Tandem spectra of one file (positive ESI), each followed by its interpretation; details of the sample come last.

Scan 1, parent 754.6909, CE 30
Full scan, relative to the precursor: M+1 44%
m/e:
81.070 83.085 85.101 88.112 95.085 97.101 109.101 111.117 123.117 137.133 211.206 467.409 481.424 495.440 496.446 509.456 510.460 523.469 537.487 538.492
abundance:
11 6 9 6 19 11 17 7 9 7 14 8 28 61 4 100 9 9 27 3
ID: [M+NH4]+ of TG 43:0, C46H88O6 (rule-based lipid annotation). Only the total of carbons and double bonds is known. Eluted at 1231 s.
Peak formulas, by exact mass: 537.487 C34H65O4+ | 509.456 C32H61O4+ | 495.440 C31H59O4+ | 481.424 C30H57O4+ | 467.409 C29H55O4+ | 211.206 C14H27O+ | 137.133 C10H17+ | 123.117 C9H15+ | 111.117 C8H15+ | 109.101 C8H13+ | 97.101 C7H13+ | 95.085 C7H11+ | 88.112 C5H14N+ | 85.101 C6H13+ | 83.085 C6H11+ | 81.070 C6H9+

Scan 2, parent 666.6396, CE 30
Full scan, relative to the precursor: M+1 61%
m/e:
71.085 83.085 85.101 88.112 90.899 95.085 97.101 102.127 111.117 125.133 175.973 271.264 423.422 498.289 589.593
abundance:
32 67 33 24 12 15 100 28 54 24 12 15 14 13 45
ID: The ion is C42H84NO4+. (p = 0.99). Eluted at 1231 s.
Peak formulas, by exact mass: 125.133 C9H17+ | 111.117 C8H15+ | 97.101 C7H13+ | 95.085 C7H11+ | 85.101 C6H13+ | 83.085 C6H11+ | 71.085 C5H11+

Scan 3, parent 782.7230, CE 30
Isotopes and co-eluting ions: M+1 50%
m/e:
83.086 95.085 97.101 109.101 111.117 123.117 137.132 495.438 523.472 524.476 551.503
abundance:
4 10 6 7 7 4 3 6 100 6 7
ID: triacylglycerol; TG 45:0; C48H92O6; [M+NH4]+. Only the total of carbons and double bonds is known. Eluted at 1242 s.
Peak formulas, by exact mass: 551.503 C35H67O4+ | 523.472 C33H63O4+ | 495.438 C31H59O4+ | 123.117 C9H15+ | 111.117 C8H15+ | 109.101 C8H13+ | 97.101 C7H13+ | 95.085 C7H11+ | 83.086 C6H11+

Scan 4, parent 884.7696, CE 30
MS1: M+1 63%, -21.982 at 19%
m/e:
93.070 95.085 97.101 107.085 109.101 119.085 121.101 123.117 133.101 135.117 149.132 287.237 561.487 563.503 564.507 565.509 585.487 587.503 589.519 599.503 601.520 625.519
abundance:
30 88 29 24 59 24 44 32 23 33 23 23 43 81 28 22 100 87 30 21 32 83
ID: Lipid: TG 53:5 (C56H98O6, [M+NH4]+). Eluted at 1238 s.
Peak formulas, by exact mass: 625.519 C41H69O4+ | 599.503 C39H67O4+ | 589.519 C38H69O4+ | 587.503 C38H67O4+ | 585.487 C38H65O4+ | 563.503 C36H67O4+ | 561.487 C36H65O4+ | 287.237 C20H31O+ | 149.132 C11H17+ | 135.117 C10H15+ | 133.101 C10H13+ | 123.117 C9H15+ | 121.101 C9H13+ | 119.085 C9H11+ | 109.101 C8H13+ | 107.085 C8H11+ | 97.101 C7H13+ | 95.085 C7H11+ | 93.070 C7H9+

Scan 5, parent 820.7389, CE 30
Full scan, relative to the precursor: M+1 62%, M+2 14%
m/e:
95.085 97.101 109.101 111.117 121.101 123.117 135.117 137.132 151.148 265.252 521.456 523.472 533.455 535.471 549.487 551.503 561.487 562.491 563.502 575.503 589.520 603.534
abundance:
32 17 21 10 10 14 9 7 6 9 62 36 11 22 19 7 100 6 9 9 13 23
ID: Level 3: TG 48:2 | C51H94O6 | [M+NH4]+. Sum composition; the individual chains are not resolved. Eluted at 1239 s.
Peak formulas, by exact mass: 603.534 C39H71O4+ | 589.520 C38H69O4+ | 575.503 C37H67O4+ | 563.502 C36H67O4+ | 561.487 C36H65O4+ | 551.503 C35H67O4+ | 549.487 C35H65O4+ | 535.471 C34H63O4+ | 533.455 C34H61O4+ | 523.472 C33H63O4+ | 521.456 C33H61O4+ | 265.252 C18H33O+ | 151.148 C11H19+ | 137.132 C10H17+ | 135.117 C10H15+ | 123.117 C9H15+ | 121.101 C9H13+ | 111.117 C8H15+ | 109.101 C8H13+ | 97.101 C7H13+ | 95.085 C7H11+

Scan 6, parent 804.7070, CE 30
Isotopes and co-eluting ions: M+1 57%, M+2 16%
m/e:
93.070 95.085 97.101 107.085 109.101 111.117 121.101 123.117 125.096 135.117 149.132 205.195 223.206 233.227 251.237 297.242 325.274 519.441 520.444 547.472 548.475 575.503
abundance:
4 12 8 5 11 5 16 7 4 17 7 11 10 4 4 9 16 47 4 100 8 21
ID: [M+NH4]+ of TG 47:3, C50H90O6 (rule-based lipid annotation). Only the total of carbons and double bonds is known. Eluted at 1227 s.
Peak formulas, by exact mass: 575.503 C37H67O4+ | 547.472 C35H63O4+ | 519.441 C33H59O4+ | 325.274 C20H37O3+ | 297.242 C18H33O3+ | 233.227 C17H29+ | 223.206 C15H27O+ | 205.195 C15H25+ | 149.132 C11H17+ | 135.117 C10H15+ | 125.096 C8H13O+ | 123.117 C9H15+ | 121.101 C9H13+ | 111.117 C8H15+ | 109.101 C8H13+ | 107.085 C8H11+ | 97.101 C7H13+ | 95.085 C7H11+

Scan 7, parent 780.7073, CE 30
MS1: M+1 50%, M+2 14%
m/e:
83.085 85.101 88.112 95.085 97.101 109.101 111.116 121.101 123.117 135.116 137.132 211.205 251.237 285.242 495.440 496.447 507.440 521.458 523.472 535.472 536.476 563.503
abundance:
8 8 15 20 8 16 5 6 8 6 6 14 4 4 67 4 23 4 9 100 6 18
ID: The ion is C48H94NO6+. Class: Glycerolipids. (p = 1.00). Eluted at 1238 s.
Peak formulas, by exact mass: 563.503 C36H67O4+ | 535.472 C34H63O4+ | 523.472 C33H63O4+ | 507.440 C32H59O4+ | 495.440 C31H59O4+ | 211.205 C14H27O+ | 137.132 C10H17+ | 135.116 C10H15+ | 123.117 C9H15+ | 121.101 C9H13+ | 111.116 C8H15+ | 109.101 C8H13+ | 97.101 C7H13+ | 95.085 C7H11+ | 85.101 C6H13+ | 83.085 C6H11+

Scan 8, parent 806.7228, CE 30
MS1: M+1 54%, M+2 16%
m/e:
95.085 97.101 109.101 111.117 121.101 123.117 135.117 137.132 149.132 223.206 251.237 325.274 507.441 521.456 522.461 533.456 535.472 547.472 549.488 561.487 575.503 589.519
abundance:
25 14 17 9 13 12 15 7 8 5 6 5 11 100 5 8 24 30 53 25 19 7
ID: Level 3: TG 47:2 | C50H92O6 | [M+NH4]+. Sum composition; the individual chains are not resolved. Eluted at 1238 s.
Peak formulas, by exact mass: 589.519 C38H69O4+ | 575.503 C37H67O4+ | 561.487 C36H65O4+ | 549.488 C35H65O4+ | 547.472 C35H63O4+ | 535.472 C34H63O4+ | 533.456 C34H61O4+ | 521.456 C33H61O4+ | 251.237 C17H31O+ | 223.206 C15H27O+ | 149.132 C11H17+ | 137.132 C10H17+ | 135.117 C10H15+ | 123.117 C9H15+ | 121.101 C9H13+ | 111.117 C8H15+ | 109.101 C8H13+ | 97.101 C7H13+ | 95.085 C7H11+

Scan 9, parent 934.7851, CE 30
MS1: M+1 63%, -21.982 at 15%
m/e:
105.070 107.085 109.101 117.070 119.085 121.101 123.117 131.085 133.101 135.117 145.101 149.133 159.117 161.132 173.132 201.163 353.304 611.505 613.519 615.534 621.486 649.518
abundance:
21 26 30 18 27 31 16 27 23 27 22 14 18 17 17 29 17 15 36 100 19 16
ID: Lipid: TG 57:8 (C60H100O6, [M+NH4]+). Only the total of carbons and double bonds is known. Eluted at 1238 s.
Peak formulas, by exact mass: 649.518 C43H69O4+ | 621.486 C41H65O4+ | 615.534 C40H71O4+ | 613.519 C40H69O4+ | 353.304 C22H41O3+ | 201.163 C15H21+ | 173.132 C13H17+ | 161.132 C12H17+ | 159.117 C12H15+ | 149.133 C11H17+ | 145.101 C11H13+ | 135.117 C10H15+ | 133.101 C10H13+ | 131.085 C10H11+ | 123.117 C9H15+ | 121.101 C9H13+ | 119.085 C9H11+ | 117.070 C9H9+ | 109.101 C8H13+ | 107.085 C8H11+ | 105.070 C8H9+

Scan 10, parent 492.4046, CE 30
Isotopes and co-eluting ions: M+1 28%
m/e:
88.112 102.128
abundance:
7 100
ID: Best ion formula, uncertain: C30H54NO4+. (p = 0.65). Eluted at 1235 s.
Peak formulas, by exact mass: 102.128 C6H16N+ | 88.112 C5H14N+

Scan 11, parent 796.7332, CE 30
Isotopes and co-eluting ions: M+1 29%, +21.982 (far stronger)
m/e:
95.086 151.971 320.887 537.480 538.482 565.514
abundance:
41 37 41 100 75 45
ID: No annotation. Eluted at 1238 s.

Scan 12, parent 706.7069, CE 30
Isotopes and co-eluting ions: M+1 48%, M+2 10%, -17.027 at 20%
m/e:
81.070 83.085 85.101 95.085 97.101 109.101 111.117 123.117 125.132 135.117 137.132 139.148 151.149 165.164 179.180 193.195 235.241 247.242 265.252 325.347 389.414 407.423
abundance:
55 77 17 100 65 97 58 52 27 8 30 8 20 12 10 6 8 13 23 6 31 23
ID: C46H92NO3+; most likely C46H88O3 as [M+NH4]+. No structure assigned. (p = 0.98). Eluted at 1232 s.
Peak formulas, by exact mass: 407.423 C28H55O+ | 389.414 C28H53+ | 265.252 C18H33O+ | 247.242 C18H31+ | 235.241 C17H31+ | 193.195 C14H25+ | 179.180 C13H23+ | 165.164 C12H21+ | 151.149 C11H19+ | 139.148 C10H19+ | 137.132 C10H17+ | 135.117 C10H15+ | 125.132 C9H17+ | 123.117 C9H15+ | 111.117 C8H15+ | 109.101 C8H13+ | 97.101 C7H13+ | 95.085 C7H11+ | 85.101 C6H13+ | 83.085 C6H11+ | 81.070 C6H9+

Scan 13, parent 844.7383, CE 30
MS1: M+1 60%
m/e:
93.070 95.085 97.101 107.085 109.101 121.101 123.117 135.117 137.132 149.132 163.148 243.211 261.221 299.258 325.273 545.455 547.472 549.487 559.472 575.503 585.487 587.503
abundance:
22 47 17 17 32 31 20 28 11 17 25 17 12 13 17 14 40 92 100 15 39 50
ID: Level 3: TG 50:4 | C53H94O6 | [M+NH4]+. Sum composition; the individual chains are not resolved. Eluted at 1233 s.
Peak formulas, by exact mass: 587.503 C38H67O4+ | 585.487 C38H65O4+ | 575.503 C37H67O4+ | 559.472 C36H63O4+ | 549.487 C35H65O4+ | 547.472 C35H63O4+ | 545.455 C35H61O4+ | 325.273 C20H37O3+ | 299.258 C18H35O3+ | 261.221 C18H29O+ | 243.211 C18H27+ | 163.148 C12H19+ | 149.132 C11H17+ | 137.132 C10H17+ | 135.117 C10H15+ | 123.117 C9H15+ | 121.101 C9H13+ | 109.101 C8H13+ | 107.085 C8H11+ | 97.101 C7H13+ | 95.085 C7H11+ | 93.070 C7H9+

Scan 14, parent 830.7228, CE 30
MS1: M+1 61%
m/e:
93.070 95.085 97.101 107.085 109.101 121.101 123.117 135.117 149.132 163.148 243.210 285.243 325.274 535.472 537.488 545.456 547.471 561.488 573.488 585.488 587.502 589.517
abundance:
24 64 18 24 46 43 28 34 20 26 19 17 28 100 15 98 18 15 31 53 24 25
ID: Lipid: TG 49:4 (C52H92O6, [M+NH4]+). Sum composition; the individual chains are not resolved. Eluted at 1227 s.
Peak formulas, by exact mass: 589.517 C38H69O4+ | 587.502 C38H67O4+ | 585.488 C38H65O4+ | 573.488 C37H65O4+ | 561.488 C36H65O4+ | 547.471 C35H63O4+ | 545.456 C35H61O4+ | 537.488 C34H65O4+ | 535.472 C34H63O4+ | 285.243 C17H33O3+ | 243.210 C18H27+ | 163.148 C12H19+ | 149.132 C11H17+ | 135.117 C10H15+ | 123.117 C9H15+ | 121.101 C9H13+ | 109.101 C8H13+ | 107.085 C8H11+ | 97.101 C7H13+ | 95.085 C7H11+ | 93.070 C7H9+

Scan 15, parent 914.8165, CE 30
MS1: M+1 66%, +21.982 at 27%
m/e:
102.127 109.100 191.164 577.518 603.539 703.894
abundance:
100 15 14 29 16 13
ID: The ion is C58H108NO6+. Class: Glycerolipids. (p = 0.92). Eluted at 1230 s.
Peak formulas, by exact mass: 577.518 C37H69O4+ | 191.164 C10H23O3+ | 109.100 C8H13+

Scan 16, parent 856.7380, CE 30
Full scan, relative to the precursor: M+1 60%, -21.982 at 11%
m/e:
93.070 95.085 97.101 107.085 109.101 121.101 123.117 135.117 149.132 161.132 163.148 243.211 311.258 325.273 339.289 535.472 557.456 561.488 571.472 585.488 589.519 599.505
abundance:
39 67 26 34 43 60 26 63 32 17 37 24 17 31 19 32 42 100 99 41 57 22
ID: Level 3: TG 51:5 | C54H94O6 | [M+NH4]+. Eluted at 1229 s.
Peak formulas, by exact mass: 589.519 C38H69O4+ | 585.488 C38H65O4+ | 571.472 C37H63O4+ | 561.488 C36H65O4+ | 557.456 C36H61O4+ | 535.472 C34H63O4+ | 339.289 C21H39O3+ | 325.273 C20H37O3+ | 311.258 C19H35O3+ | 243.211 C18H27+ | 163.148 C12H19+ | 161.132 C12H17+ | 149.132 C11H17+ | 135.117 C10H15+ | 123.117 C9H15+ | 121.101 C9H13+ | 109.101 C8H13+ | 107.085 C8H11+ | 97.101 C7H13+ | 95.085 C7H11+ | 93.070 C7H9+

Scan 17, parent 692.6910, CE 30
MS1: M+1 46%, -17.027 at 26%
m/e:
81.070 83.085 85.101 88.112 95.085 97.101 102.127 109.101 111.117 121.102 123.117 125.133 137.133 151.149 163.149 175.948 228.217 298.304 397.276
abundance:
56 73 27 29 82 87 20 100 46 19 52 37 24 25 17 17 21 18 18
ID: Best ion formula, uncertain: C45H90NO3+. (p = 0.71). Eluted at 1229 s.
Peak formulas, by exact mass: 151.149 C11H19+ | 137.133 C10H17+ | 125.133 C9H17+ | 123.117 C9H15+ | 121.102 C9H13+ | 111.117 C8H15+ | 109.101 C8H13+ | 97.101 C7H13+ | 95.085 C7H11+ | 85.101 C6H13+ | 83.085 C6H11+ | 81.070 C6H9+

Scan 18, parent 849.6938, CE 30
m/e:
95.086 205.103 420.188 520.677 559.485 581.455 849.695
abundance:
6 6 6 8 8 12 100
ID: Best ion formula, uncertain: C53H94NaO6+. Eluted at 1237 s.
Peak formulas, by exact mass: 849.695 precursor | 581.455 C38H61O4+ | 559.485 C38H64NaO+ | 95.086 C7H11+

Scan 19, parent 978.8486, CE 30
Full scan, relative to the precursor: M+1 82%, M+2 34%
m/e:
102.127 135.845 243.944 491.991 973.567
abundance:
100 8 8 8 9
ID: The ion is C63H112NO6+. Class: Glycerolipids. (p = 0.90). Eluted at 1229 s.

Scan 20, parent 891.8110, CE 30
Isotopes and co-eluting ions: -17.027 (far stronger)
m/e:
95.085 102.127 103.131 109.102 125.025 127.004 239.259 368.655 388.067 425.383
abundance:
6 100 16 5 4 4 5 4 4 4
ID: The ion is C55H107N2O6+. Another ion of the same compound would help confirm this. (p = 0.93). Eluted at 1229 s.
Peak formulas, by exact mass: 109.102 C8H13+ | 102.127 C6H16N+ | 95.085 C7H11+

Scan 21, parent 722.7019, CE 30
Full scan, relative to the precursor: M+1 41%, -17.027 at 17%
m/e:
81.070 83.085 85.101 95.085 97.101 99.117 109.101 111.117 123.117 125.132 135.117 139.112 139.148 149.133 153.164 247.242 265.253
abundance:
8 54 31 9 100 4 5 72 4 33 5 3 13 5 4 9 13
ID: Best ion formula, uncertain: C46H92NO4+. (p = 0.85). Eluted at 1243 s.
Peak formulas, by exact mass: 265.253 C18H33O+ | 247.242 C18H31+ | 149.133 C11H17+ | 139.148 C10H19+ | 135.117 C10H15+ | 125.132 C9H17+ | 111.117 C8H15+ | 109.101 C8H13+ | 97.101 C7H13+ | 95.085 C7H11+ | 85.101 C6H13+ | 83.085 C6H11+ | 81.070 C6H9+

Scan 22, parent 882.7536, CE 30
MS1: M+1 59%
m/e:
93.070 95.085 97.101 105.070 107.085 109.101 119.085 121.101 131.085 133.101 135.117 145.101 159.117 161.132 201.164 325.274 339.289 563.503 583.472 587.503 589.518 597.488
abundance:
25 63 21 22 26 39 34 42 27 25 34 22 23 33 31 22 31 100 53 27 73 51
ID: [M+NH4]+ of TG 53:6, C56H96O6 (rule-based lipid annotation). Eluted at 1232 s.
Peak formulas, by exact mass: 597.488 C39H65O4+ | 589.518 C38H69O4+ | 587.503 C38H67O4+ | 583.472 C38H63O4+ | 563.503 C36H67O4+ | 339.289 C21H39O3+ | 325.274 C20H37O3+ | 201.164 C15H21+ | 161.132 C12H17+ | 159.117 C12H15+ | 145.101 C11H13+ | 135.117 C10H15+ | 133.101 C10H13+ | 131.085 C10H11+ | 121.101 C9H13+ | 119.085 C9H11+ | 109.101 C8H13+ | 107.085 C8H11+ | 105.070 C8H9+ | 97.101 C7H13+ | 95.085 C7H11+ | 93.070 C7H9+

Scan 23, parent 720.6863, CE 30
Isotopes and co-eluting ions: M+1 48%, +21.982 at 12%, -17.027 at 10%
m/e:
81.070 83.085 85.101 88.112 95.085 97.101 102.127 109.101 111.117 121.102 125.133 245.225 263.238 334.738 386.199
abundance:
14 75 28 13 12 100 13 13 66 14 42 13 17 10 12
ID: The ion is C46H90NO4+. (p = 0.95). Eluted at 1230 s.
Peak formulas, by exact mass: 245.225 C18H29+ | 125.133 C9H17+ | 121.102 C9H13+ | 111.117 C8H15+ | 109.101 C8H13+ | 97.101 C7H13+ | 95.085 C7H11+ | 85.101 C6H13+ | 83.085 C6H11+ | 81.070 C6H9+

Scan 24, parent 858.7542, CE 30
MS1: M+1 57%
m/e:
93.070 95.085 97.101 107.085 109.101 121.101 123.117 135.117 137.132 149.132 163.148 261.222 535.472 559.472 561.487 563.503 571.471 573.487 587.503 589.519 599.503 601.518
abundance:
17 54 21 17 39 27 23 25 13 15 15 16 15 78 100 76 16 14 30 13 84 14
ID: Level 3: TG 51:4 | C54H96O6 | [M+NH4]+. Only the total of carbons and double bonds is known. Eluted at 1236 s.
Peak formulas, by exact mass: 601.518 C39H69O4+ | 599.503 C39H67O4+ | 589.519 C38H69O4+ | 587.503 C38H67O4+ | 573.487 C37H65O4+ | 571.471 C37H63O4+ | 563.503 C36H67O4+ | 561.487 C36H65O4+ | 559.472 C36H63O4+ | 535.472 C34H63O4+ | 163.148 C12H19+ | 149.132 C11H17+ | 137.132 C10H17+ | 135.117 C10H15+ | 123.117 C9H15+ | 121.101 C9H13+ | 109.101 C8H13+ | 107.085 C8H11+ | 97.101 C7H13+ | 95.085 C7H11+ | 93.070 C7H9+

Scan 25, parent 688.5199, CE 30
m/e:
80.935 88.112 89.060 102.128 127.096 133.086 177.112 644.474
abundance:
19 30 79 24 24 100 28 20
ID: The ion is C34H74NO12+. Class: Organooxygen compounds. (p = 0.98). Eluted at 1236 s.
Peak formulas, by exact mass: 177.112 C8H17O4+ | 133.086 C6H13O3+ | 89.060 C4H9O2+

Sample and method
Source: Caenorhabditis elegans
Mass spectrometer: Thermo Orbitrap ID-X Tribrid
Study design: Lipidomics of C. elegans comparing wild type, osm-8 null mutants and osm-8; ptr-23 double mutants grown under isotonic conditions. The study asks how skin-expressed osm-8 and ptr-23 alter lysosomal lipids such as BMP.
Sample metadata: time: day 1 adult; method: positive mode lipidomics, C18; material: whole worms (day 1 adults); genotype: osm-8(dr170) ptr-23(dr180) double mutant; medium: NGM plates with OP50, 51 mM NaCl
Title: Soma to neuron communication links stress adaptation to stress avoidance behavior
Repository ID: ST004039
